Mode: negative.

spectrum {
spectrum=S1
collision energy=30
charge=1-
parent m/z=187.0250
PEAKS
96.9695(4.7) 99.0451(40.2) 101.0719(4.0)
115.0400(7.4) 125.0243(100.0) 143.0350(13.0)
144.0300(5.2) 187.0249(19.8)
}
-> C7H7O6-; most likely C7H8O6 as [M-H]-. No structure assigned. Observed at 55 s.
Assigned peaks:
- 99.0451: C5H7O2-
- 115.0400: C5H7O3-
- 125.0243: C6H5O3-
- 143.0350: C6H7O4-
- 187.0249: C7H7O6- precursor

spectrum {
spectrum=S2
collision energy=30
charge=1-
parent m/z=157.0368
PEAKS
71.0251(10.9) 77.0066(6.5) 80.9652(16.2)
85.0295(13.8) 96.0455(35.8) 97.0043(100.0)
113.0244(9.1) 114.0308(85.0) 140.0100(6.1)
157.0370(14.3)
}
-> Allantoin, NC(=O)NC1N=C(O)N=C1O; C4H6N4O3, [M-H]-. No standard was run. Likely class: Azoles. Observed at 50 s.
Structure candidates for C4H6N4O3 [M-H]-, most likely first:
- Allantoin, NC(=O)NC1N=C(O)N=C1O 0.91
- something else 0.09
Assigned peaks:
- 71.0251: C2H3N2O-
- 97.0043: C3HN2O2-
- 114.0308: C3H4N3O2-
- 140.0100: C4H2N3O3-
- 157.0370: C4H5N4O3- precursor

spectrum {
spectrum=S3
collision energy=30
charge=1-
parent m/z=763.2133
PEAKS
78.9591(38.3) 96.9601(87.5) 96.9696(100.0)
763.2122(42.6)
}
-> Unknown. Observed at 50 s.

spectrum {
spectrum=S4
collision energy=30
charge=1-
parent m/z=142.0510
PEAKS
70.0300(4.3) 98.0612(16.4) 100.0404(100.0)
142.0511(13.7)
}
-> C6H8NO3-; most likely C6H9NO3 as [M-H]-. No structure assigned. Likely class: Carboxylic acids and derivatives. Observed at 55 s.
Structure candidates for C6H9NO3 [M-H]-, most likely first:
- 1-acetylazetidine-2-carboxylic acid, CC(=O)N1CCC1C(=O)O 0.11
- 1-acetamidocyclopropane-1-carboxylic acid, CC(=O)NC1(C(=O)O)CC1 0.06
- 2-acetamidobut-2-enoic acid, CC=C(NC(C)=O)C(=O)O 0.04
- something else 0.79
Assigned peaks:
- 70.0300: C3H4NO-
- 98.0612: C5H8NO-
- 100.0404: C4H6NO2-
- 142.0511: C6H8NO3- precursor

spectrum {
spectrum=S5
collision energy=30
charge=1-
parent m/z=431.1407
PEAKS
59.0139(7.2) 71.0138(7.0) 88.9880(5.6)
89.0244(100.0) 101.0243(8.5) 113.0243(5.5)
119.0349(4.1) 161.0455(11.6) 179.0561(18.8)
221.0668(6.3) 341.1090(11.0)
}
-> Ion formula probably C15H27O14-. Observed at 53 s.
Assigned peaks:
- 59.0139: C2H3O2-
- 71.0138: C3H3O2-
- 88.9880: C2HO4-
- 89.0244: C3H5O3-
- 101.0243: C4H5O3-
- 113.0243: C5H5O3-
- 119.0349: C4H7O4-
- 161.0455: C6H9O5-
- 179.0561: C6H11O6-
- 221.0668: C8H13O7-
- 341.1090: C12H21O11-

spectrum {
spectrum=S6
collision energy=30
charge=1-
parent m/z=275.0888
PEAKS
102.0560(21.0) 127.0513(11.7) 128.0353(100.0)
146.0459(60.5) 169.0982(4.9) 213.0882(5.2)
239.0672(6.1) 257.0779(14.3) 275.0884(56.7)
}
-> Ion formula C10H15N2O7-; adduct and structure open. Likely class: Carboxylic acids and derivatives. Observed at 50 s.
Assigned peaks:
- 102.0560: C4H8NO2-
- 127.0513: C5H7N2O2-
- 128.0353: C5H6NO3-
- 146.0459: C5H8NO4-
- 169.0982: C8H13N2O2-
- 213.0882: C9H13N2O4-
- 239.0672: C10H11N2O5-
- 257.0779: C10H13N2O6-
- 275.0884: C10H15N2O7- precursor

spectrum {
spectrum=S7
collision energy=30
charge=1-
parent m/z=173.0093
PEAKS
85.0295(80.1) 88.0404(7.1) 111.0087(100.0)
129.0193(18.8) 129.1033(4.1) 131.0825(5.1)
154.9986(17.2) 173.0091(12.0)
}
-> Ion formula C6H5O6-; adduct and structure open. Observed at 52 s.
Assigned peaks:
- 85.0295: C4H5O2-
- 111.0087: C5H3O3-
- 129.0193: C5H5O4-
- 173.0091: C6H5O6- precursor

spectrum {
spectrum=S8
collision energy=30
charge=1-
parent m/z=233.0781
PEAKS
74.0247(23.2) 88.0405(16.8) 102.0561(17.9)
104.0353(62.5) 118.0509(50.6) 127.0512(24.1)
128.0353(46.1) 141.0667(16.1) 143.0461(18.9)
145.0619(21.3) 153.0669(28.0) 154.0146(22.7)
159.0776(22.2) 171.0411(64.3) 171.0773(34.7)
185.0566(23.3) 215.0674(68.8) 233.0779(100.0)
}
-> C8H13N2O6-; most likely C8H14N2O6 as [M-H]-. No structure assigned. Likely class: Carboxylic acids and derivatives. Observed at 49 s.
Structure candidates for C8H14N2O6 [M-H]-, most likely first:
- aspartylthreonine, CC(O)C(NC(=O)C(N)CC(=O)O)C(=O)O 0.35
- H-glu-ser-oh, NC(CCC(=O)O)C(=O)NC(CO)C(=O)O 0.04
- beta-aspartyl-threonine, CC(O)C(NC(=O)CC(N)C(=O)O)C(=O)O 0.03
- something else 0.58
Assigned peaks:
- 74.0247: C2H4NO2-
- 88.0405: C3H6NO2-
- 102.0561: C4H8NO2-
- 104.0353: C3H6NO3-
- 118.0509: C4H8NO3-
- 127.0512: C5H7N2O2-
- 128.0353: C5H6NO3-
- 141.0667: C6H9N2O2-
- 143.0461: C5H7N2O3-
- 145.0619: C5H9N2O3-
- 153.0669: C7H9N2O2-
- 154.0146: C6H4NO4-
- 159.0776: C6H11N2O3-
- 171.0411: C6H7N2O4-
- 171.0773: C7H11N2O3-
- 185.0566: C7H9N2O4-
- 215.0674: C8H11N2O5-
- 233.0779: C8H13N2O6- precursor

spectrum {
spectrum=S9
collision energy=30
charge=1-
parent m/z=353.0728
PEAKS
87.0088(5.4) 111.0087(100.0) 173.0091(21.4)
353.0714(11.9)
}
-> C12H17O12-; most likely C12H18O12 as [M-H]-. No structure assigned. Observed at 52 s.
Assigned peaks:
- 87.0088: C3H3O3-
- 111.0087: C5H3O3-
- 173.0091: C6H5O6-
- 353.0714: C12H17O12- precursor

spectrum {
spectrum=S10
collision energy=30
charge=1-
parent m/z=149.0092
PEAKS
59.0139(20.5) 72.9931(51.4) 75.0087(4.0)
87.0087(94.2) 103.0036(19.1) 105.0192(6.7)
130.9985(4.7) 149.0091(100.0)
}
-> Level 2: Tartaric acid | C4H6O6 | [M-H]- | O=C(O)C(O)C(O)C(=O)O. Class: Organooxygen compounds. Observed at 50 s.
Assigned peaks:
- 59.0139: C2H3O2- acetate or sugar cross-ring ion
- 72.9931: C2HO3-
- 75.0087: C2H3O3-
- 87.0087: C3H3O3-
- 103.0036: C3H3O4-
- 105.0192: C3H5O4-
- 130.9985: C4H3O5-
- 149.0091: C4H5O6- precursor

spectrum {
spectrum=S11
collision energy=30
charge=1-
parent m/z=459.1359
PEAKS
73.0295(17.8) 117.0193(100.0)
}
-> Ion formula probably C16H27O15-. Observed at 55 s.
Assigned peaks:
- 73.0295: C3H5O2-
- 117.0193: C4H5O4-

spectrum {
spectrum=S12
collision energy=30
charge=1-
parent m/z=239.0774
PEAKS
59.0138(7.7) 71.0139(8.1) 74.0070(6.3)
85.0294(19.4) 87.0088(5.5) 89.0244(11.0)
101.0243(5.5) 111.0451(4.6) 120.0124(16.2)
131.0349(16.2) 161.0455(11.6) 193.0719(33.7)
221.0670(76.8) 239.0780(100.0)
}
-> Ion formula C8H15O8-; adduct and structure open. Observed at 48 s.
Assigned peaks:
- 59.0138: C2H3O2-
- 71.0139: C3H3O2-
- 85.0294: C4H5O2-
- 87.0088: C3H3O3-
- 89.0244: C3H5O3-
- 101.0243: C4H5O3-
- 111.0451: C6H7O2-
- 131.0349: C5H7O4-
- 161.0455: C6H9O5-
- 193.0719: C7H13O6-
- 221.0670: C8H13O7-
- 239.0780: C8H15O8- precursor

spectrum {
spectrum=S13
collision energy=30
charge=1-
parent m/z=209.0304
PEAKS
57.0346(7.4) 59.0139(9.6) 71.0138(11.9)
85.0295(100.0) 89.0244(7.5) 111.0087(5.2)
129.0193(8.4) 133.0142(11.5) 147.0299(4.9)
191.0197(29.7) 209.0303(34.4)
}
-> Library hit: Mucic acid; C6H10O8; [M-H]-; O=C(O)C(O)C(O)C(O)C(O)C(=O)O. No standard was run, so an isomer is possible. Class: Organic oxygen compounds > Organooxygen compounds. Observed at 47 s.
Assigned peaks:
- 57.0346: C3H5O-
- 59.0139: C2H3O2- acetate or sugar cross-ring ion
- 71.0138: C3H3O2-
- 85.0295: C4H5O2-
- 89.0244: C3H5O3-
- 129.0193: C5H5O4-
- 133.0142: C4H5O5- from *C(O)C(O)C(O)C(=O)O
- 147.0299: C5H7O5-
- 191.0197: C6H7O7-
- 209.0303: C6H9O8- precursor

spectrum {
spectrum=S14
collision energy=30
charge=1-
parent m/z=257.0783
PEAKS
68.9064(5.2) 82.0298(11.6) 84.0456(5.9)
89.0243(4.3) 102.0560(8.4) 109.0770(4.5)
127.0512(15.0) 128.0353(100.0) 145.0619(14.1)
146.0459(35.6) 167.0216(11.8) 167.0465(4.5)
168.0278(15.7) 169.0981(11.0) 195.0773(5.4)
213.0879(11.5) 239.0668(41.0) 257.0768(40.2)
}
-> Ion formula C10H13N2O6-; adduct and structure open. Likely class: Carboxylic acids and derivatives. Observed at 52 s.
Assigned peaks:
- 82.0298: C4H4NO-
- 84.0456: C4H6NO-
- 89.0243: C3H5O3-
- 102.0560: C4H8NO2-
- 109.0770: C6H9N2-
- 127.0512: C5H7N2O2-
- 128.0353: C5H6NO3-
- 145.0619: C5H9N2O3-
- 146.0459: C5H8NO4-
- 167.0216: C7H5NO4-•
- 167.0465: C7H7N2O3-
- 169.0981: C8H13N2O2-
- 195.0773: C9H11N2O3-
- 213.0879: C9H13N2O4-
- 239.0668: C10H11N2O5-
- 257.0768: C10H13N2O6- precursor

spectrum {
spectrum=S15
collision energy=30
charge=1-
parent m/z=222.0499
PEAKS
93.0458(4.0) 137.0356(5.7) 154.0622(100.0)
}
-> C7H9N3NaO4-; most likely C6H9N3O2 as [M-H+HCOONa]-. No structure assigned. Likely class: Carboxylic acids and derivatives. This ion alone may not settle the call. Observed at 43 s.
Assigned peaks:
- 93.0458: C5H5N2-
- 137.0356: C6H5N2O2-
- 154.0622: C6H8N3O2-

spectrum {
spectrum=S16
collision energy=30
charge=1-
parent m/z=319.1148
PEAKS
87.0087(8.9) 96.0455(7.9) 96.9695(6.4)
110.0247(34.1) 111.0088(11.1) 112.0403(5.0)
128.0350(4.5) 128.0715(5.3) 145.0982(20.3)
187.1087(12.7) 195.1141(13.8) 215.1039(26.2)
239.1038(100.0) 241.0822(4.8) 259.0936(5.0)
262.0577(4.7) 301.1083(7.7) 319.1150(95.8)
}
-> C12H19N2O8-; most likely C12H20N2O8 as [M-H]-. No structure assigned. Likely class: Carboxylic acids and derivatives. Observed at 52 s.
Structure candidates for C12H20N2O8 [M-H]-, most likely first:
- NC(CCCCNC(=O)CC(O)(CC(=O)O)C(=O)O)C(=O)O (in silico) 0.15
- NC(CCCCNC(=O)C(O)(CC(=O)O)CC(=O)O)C(=O)O 0.05
- NCCCCC(N)C(=O)OC(=O)CC(O)(CC(=O)O)C(=O)O 0.04
- something else 0.76
Assigned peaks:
- 87.0087: C3H3O3-
- 96.0455: C5H6NO-
- 110.0247: C5H4NO2-
- 111.0088: C5H3O3-
- 112.0403: C5H6NO2-
- 128.0350: C5H6NO3-
- 128.0715: C6H10NO2-
- 145.0982: C6H13N2O2-
- 187.1087: C8H15N2O3-
- 195.1141: C10H15N2O2-
- 215.1039: C9H15N2O4-
- 239.1038: C11H15N2O4-
- 241.0822: C10H13N2O5-
- 259.0936: C10H15N2O6-
- 262.0577: C9H12NO8-
- 319.1150: C12H19N2O8- precursor

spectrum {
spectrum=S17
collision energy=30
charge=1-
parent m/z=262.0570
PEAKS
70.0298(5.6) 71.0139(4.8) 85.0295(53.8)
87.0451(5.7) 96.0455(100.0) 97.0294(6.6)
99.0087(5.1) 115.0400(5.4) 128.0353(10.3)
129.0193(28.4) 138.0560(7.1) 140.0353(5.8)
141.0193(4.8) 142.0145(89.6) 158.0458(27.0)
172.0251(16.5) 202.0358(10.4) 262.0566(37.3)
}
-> Ion formula C9H12NO8-; adduct and structure open. Observed at 49 s.
Assigned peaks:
- 70.0298: C3H4NO-
- 71.0139: C3H3O2-
- 85.0295: C4H5O2-
- 87.0451: C4H7O2-
- 96.0455: C5H6NO-
- 97.0294: C5H5O2-
- 99.0087: C4H3O3-
- 115.0400: C5H7O3-
- 128.0353: C5H6NO3-
- 129.0193: C5H5O4-
- 138.0560: C7H8NO2-
- 140.0353: C6H6NO3-
- 141.0193: C6H5O4-
- 142.0145: C5H4NO4-
- 158.0458: C6H8NO4-
- 172.0251: C6H6NO5-
- 202.0358: C7H8NO6-
- 262.0566: C9H12NO8- precursor

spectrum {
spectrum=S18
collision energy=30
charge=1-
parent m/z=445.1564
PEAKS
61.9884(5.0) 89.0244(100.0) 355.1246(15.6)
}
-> Ion formula probably C16H29O14-. Observed at 54 s.
Assigned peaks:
- 89.0244: C3H5O3-
- 355.1246: C13H23O11-

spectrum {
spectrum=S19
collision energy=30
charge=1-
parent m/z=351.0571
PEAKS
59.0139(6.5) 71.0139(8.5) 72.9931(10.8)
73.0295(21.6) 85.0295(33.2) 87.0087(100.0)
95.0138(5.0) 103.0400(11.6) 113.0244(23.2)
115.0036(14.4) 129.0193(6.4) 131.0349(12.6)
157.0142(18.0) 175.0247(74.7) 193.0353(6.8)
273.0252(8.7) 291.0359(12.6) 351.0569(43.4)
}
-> Ion formula C12H15O12-; adduct and structure open. Observed at 49 s.
Assigned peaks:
- 59.0139: C2H3O2-
- 71.0139: C3H3O2-
- 72.9931: C2HO3-
- 73.0295: C3H5O2-
- 85.0295: C4H5O2-
- 87.0087: C3H3O3-
- 95.0138: C5H3O2-
- 103.0400: C4H7O3-
- 113.0244: C5H5O3-
- 115.0036: C4H3O4-
- 129.0193: C5H5O4-
- 131.0349: C5H7O4-
- 157.0142: C6H5O5-
- 175.0247: C6H7O6-
- 193.0353: C6H9O7-
- 273.0252: C10H9O9-
- 291.0359: C10H11O10-
- 351.0569: C12H15O12- precursor

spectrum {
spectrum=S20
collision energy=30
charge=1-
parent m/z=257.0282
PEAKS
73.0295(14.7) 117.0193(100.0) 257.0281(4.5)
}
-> C8H10NaO8-; most likely C8H12O8 as [M+Na-2H]-. No structure assigned. This ion alone may not settle the call. Observed at 55 s.
Assigned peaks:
- 73.0295: C3H5O2-
- 117.0193: C4H5O4-
- 257.0281: C8H10NaO8- precursor

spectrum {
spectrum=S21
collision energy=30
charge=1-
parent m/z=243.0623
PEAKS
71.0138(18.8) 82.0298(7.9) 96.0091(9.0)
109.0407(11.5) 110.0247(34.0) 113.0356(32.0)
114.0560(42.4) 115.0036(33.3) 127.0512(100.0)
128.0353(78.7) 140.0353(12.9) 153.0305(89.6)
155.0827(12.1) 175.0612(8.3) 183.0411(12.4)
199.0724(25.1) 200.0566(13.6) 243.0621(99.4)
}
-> Ion formula C9H11N2O6-; adduct and structure open. Observed at 51 s.
Assigned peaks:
- 71.0138: C3H3O2-
- 82.0298: C4H4NO-
- 96.0091: C4H2NO2-
- 109.0407: C5H5N2O-
- 110.0247: C5H4NO2-
- 113.0356: C4H5N2O2-
- 114.0560: C5H8NO2-
- 115.0036: C4H3O4-
- 127.0512: C5H7N2O2-
- 128.0353: C5H6NO3-
- 140.0353: C6H6NO3-
- 153.0305: C6H5N2O3-
- 155.0827: C7H11N2O2-
- 175.0612: C7H11O5-
- 183.0411: C7H7N2O4-
- 199.0724: C8H11N2O4-
- 200.0566: C8H10NO5-
- 243.0621: C9H11N2O6- precursor

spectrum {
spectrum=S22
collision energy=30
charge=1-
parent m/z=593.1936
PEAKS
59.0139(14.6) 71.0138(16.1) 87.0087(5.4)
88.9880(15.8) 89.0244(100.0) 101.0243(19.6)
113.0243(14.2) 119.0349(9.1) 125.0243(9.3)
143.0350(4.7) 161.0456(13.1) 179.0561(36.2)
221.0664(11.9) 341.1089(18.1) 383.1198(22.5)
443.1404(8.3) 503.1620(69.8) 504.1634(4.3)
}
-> Ion formula C21H37O19-; adduct and structure open. Observed at 54 s.
Assigned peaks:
- 59.0139: C2H3O2-
- 71.0138: C3H3O2-
- 87.0087: C3H3O3-
- 88.9880: C2HO4-
- 89.0244: C3H5O3-
- 101.0243: C4H5O3-
- 113.0243: C5H5O3-
- 119.0349: C4H7O4-
- 125.0243: C6H5O3-
- 143.0350: C6H7O4-
- 161.0456: C6H9O5-
- 179.0561: C6H11O6-
- 221.0664: C8H13O7-
- 341.1089: C12H21O11-
- 383.1198: C14H23O12-
- 443.1404: C16H27O14-
- 503.1620: C18H31O16-

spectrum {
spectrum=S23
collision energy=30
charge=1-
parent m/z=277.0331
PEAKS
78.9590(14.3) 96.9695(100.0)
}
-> Ion formula C6H14O10P-; adduct and structure open. Likely class: Organic phosphoric acids and derivatives. Observed at 49 s.
Structure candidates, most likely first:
- Xylitol 5-phosphate, O=P(O)(O)OCC(O)C(O)C(O)CO as [M+HCOO]- 0.30
- O=P(O)(O)OC(O)C(O)C(O)C(O)C(O)CO as [M-H]- 0.11
- something else 0.59
Assigned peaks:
- 78.9590: O3P-
- 96.9695: H2O4P-

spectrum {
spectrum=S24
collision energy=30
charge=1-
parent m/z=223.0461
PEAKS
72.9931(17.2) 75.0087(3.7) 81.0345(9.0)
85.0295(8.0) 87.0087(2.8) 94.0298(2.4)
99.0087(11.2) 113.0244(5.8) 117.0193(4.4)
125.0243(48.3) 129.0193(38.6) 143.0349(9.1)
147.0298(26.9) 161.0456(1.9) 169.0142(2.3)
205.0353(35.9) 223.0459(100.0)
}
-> C7H11O8-; most likely C7H12O8 as [M-H]-. No structure assigned. Likely class: Hydroxy acids and derivatives. Observed at 49 s.
Structure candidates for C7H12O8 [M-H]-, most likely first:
- 2,3,4,5-tetrahydroxyheptanedioic acid, O=C(O)CC(O)C(O)C(O)C(O)C(=O)O 0.13
- 2,3,4,6-tetrahydroxyheptanedioic acid, O=C(O)C(O)CC(O)C(O)C(O)C(=O)O (in silico) 0.12
- 3-(1,2-dihydroxyethyl)-2,4-dihydroxypentanedioic acid, O=C(O)C(O)C(C(O)CO)C(O)C(=O)O 0.05
- 2,3,4,5-tetrahydroxy-5-(3-hydroxyoxiran-2-yl)pentanoic acid, O=C(O)C(O)C(O)C(O)C(O)C1OC1O 0.04
- something else 0.66
Assigned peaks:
- 72.9931: C2HO3-
- 75.0087: C2H3O3-
- 81.0345: C5H5O-
- 85.0295: C4H5O2-
- 87.0087: C3H3O3-
- 99.0087: C4H3O3-
- 113.0244: C5H5O3-
- 117.0193: C4H5O4-
- 125.0243: C6H5O3-
- 129.0193: C5H5O4-
- 143.0349: C6H7O4-
- 147.0298: C5H7O5-
- 161.0456: C6H9O5-
- 169.0142: C7H5O5-
- 205.0353: C7H9O7-
- 223.0459: C7H11O8- precursor

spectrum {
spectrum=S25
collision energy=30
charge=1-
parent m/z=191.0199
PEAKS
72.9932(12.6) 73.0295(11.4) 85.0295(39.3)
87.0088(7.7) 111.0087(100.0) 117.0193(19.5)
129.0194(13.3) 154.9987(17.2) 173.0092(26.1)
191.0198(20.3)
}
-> Ion formula C6H7O7-; adduct and structure open. Likely class: Carboxylic acids and derivatives. Observed at 50 s.
Assigned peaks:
- 72.9932: C2HO3-
- 73.0295: C3H5O2-
- 85.0295: C4H5O2-
- 87.0088: C3H3O3-
- 111.0087: C5H3O3-
- 117.0193: C4H5O4-
- 129.0194: C5H5O4-
- 173.0092: C6H5O6-
- 191.0198: C6H7O7- precursor

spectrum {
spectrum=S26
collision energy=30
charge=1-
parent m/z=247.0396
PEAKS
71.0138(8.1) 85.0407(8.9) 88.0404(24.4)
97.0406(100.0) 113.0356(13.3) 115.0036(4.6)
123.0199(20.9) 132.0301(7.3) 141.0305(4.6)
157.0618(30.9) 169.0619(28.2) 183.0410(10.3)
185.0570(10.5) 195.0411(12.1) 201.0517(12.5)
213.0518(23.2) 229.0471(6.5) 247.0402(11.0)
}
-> C8H11N2O5S-; most likely C8H12N2O5S as [M-H]-. No structure assigned. Observed at 52 s.
Structure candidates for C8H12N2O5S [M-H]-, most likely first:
- 2-(1,3-thiazolidine-4-carbonylamino)butanedioic acid, O=C(O)CC(NC(=O)C1CSCN1)C(=O)O 0.40
- O=C(O)CCNC(=O)C1CSC(C(=O)O)N1 (in silico) 0.07
- something else 0.53
Assigned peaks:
- 71.0138: C3H3O2-
- 85.0407: C3H5N2O-
- 88.0404: C3H6NO2-
- 97.0406: C4H5N2O-
- 113.0356: C4H5N2O2-
- 115.0036: C4H3O4-
- 123.0199: C5H3N2O2-
- 132.0301: C4H6NO4-
- 141.0305: C5H5N2O3-
- 157.0618: C6H9N2O3-
- 169.0619: C7H9N2O3-
- 183.0410: C7H7N2O4-
- 185.0570: C7H9N2O4-
- 195.0411: C8H7N2O4-
- 201.0517: C7H9N2O5-
- 213.0518: C8H9N2O5-
- 247.0402: C8H11N2O5S- precursor

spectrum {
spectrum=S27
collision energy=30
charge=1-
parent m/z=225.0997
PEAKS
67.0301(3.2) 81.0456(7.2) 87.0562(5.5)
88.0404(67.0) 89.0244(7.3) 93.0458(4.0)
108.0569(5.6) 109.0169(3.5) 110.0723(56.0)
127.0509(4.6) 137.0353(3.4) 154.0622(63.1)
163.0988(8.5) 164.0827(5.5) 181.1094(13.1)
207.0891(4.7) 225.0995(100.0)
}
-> Ion formula C9H13N4O3-; adduct and structure open. Likely class: Carboxylic acids and derivatives. Observed at 42 s.
Assigned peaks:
- 67.0301: C3H3N2-
- 81.0456: C4H5N2-
- 87.0562: C3H7N2O-
- 88.0404: C3H6NO2-
- 89.0244: C3H5O3-
- 93.0458: C5H5N2-
- 108.0569: C5H6N3-
- 110.0723: C5H8N3-
- 127.0509: C5H7N2O2-
- 137.0353: C6H5N2O2-
- 154.0622: C6H8N3O2-
- 163.0988: C8H11N4-
- 164.0827: C8H10N3O-
- 181.1094: C8H13N4O-
- 207.0891: C9H11N4O2-
- 225.0995: C9H13N4O3- precursor

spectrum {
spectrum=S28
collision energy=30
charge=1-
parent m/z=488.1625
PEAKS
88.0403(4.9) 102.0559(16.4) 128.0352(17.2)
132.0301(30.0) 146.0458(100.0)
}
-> Ion formula C17H30NO15-; adduct and structure open. This ion alone may not settle the call. Observed at 47 s.
Assigned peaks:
- 88.0403: C3H6NO2-
- 102.0559: C4H8NO2-
- 128.0352: C5H6NO3-
- 132.0301: C4H6NO4-
- 146.0458: C5H8NO4-

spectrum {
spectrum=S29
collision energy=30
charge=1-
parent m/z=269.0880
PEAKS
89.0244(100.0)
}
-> Ion formula C9H17O9-; adduct and structure open. Observed at 53 s.
Assigned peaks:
- 89.0244: C3H5O3-

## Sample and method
Acquired on: Thermo Scientific Q Exactive Plus
MassIVE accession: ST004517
